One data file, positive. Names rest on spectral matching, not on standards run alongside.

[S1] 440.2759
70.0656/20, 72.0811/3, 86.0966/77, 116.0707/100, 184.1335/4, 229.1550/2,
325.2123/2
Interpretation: Likely formula C22H37N3O6 ([M+H]+, ion C22H38N3O6+). (p = 0.93). RT 9.2 min.
Fragment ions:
  116.0707 C5H10NO2+
  86.0966 C5H12N+
  70.0656 C4H8N+

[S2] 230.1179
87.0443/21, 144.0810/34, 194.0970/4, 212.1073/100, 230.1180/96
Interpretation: Likely formula C14H15NO2 ([M+H]+, ion C14H16NO2+). (p = 0.99). RT 9.1 min.
Fragment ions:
  230.1180 C14H16NO2+ (precursor)
  212.1073 C14H14NO+ (H2O lost)
  144.0810 C10H10N+ (C4H6O2 lost)
  87.0443 C4H7O2+
Candidates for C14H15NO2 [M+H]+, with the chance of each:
  4-(naphthalen-2-ylamino)butanoic acid, O=C(O)CCCNc1ccc2ccccc2c1 (0.28)
  4-(naphthalen-1-ylamino)butanoic acid, O=C(O)CCCNc1cccc2ccccc12 (0.19)
  other (0.53)

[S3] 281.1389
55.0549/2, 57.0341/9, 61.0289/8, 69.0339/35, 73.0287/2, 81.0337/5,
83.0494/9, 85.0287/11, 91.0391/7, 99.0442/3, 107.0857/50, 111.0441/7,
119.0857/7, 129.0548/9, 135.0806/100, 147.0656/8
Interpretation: The ion is C15H21O5+. (p = 1.00). RT 10.3 min.
Fragment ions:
  147.0656 C6H11O4+
  135.0806 C9H11O+
  129.0548 C6H9O3+
  119.0857 C9H11+
  111.0441 C6H7O2+
  107.0857 C8H11+
  91.0391 C3H7O3+
  85.0287 C4H5O2+
  83.0494 C5H7O+
  81.0337 C5H5O+
  69.0339 C4H5O+
  61.0289 C2H5O2+
  57.0341 C3H5O+
Candidates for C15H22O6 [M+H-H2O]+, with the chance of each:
  Cc1ccc(C2OC(CO)C(O)C(C(O)CO)O2)cc1C (0.27)
  Cc1ccc(C2OCC(O)C(C(O)C(O)CO)O2)cc1C (0.09)
  Cc1ccc(C2OCC(O)C(C(O)C(O)CO)O2)c(C)c1 (0.07)
  other (0.57)

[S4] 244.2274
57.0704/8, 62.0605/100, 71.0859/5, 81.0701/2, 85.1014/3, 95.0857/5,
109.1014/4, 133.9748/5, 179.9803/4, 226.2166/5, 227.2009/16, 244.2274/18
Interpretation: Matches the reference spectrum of N-lauroylethanolamine. Formula C14H29NO2, ion [M+H]+, structure CCCCCCCCCCCC(=O)NCCO. The spectrum does not place double bonds or branches. RT 10.5 min.
Fragment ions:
  244.2274 C14H30NO2+ (precursor)
  227.2009 C14H27O2+ (NH3 lost)
  226.2166 C14H28NO+ (H2O lost)
  109.1014 C8H13+
  95.0857 C7H11+
  81.0701 C6H9+
  71.0859 C5H11+
  62.0605 C2H8NO+
  57.0704 C4H9+

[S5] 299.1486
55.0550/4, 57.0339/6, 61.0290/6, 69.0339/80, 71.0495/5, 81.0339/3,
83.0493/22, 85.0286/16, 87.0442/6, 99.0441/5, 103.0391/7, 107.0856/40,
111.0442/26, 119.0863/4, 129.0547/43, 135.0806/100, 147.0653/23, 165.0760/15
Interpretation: Likely formula C15H22O6 ([M+H]+, ion C15H23O6+). (p = 0.98). RT 10.3 min.
Fragment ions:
  165.0760 C6H13O5+
  147.0653 C6H11O4+
  135.0806 C9H11O+
  129.0547 C6H9O3+
  111.0442 C6H7O2+
  107.0856 C8H11+
  103.0391 C4H7O3+
  99.0441 C5H7O2+
  87.0442 C4H7O2+
  85.0286 C4H5O2+
  83.0493 C5H7O+
  71.0495 C4H7O+
  69.0339 C4H5O+
  61.0290 C2H5O2+
  57.0339 C3H5O+
  55.0550 C4H7+
Candidates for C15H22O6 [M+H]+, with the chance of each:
  Cc1ccc(C2OCC(O)C(C(O)C(O)CO)O2)cc1C (0.14)
  Cc1ccc(C2OC(CO)C(O)C(C(O)CO)O2)cc1C (0.11)
  Cc1ccc(C2OCC(O)C(C(O)C(O)CO)O2)c(C)c1 (0.05)
  other (0.70)

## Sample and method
Instrument: Q Exactive
Material: Fries
Extract: methanol-water 1:1
Method: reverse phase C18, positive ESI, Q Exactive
Dataset: Burger ingredients common human diet
Repository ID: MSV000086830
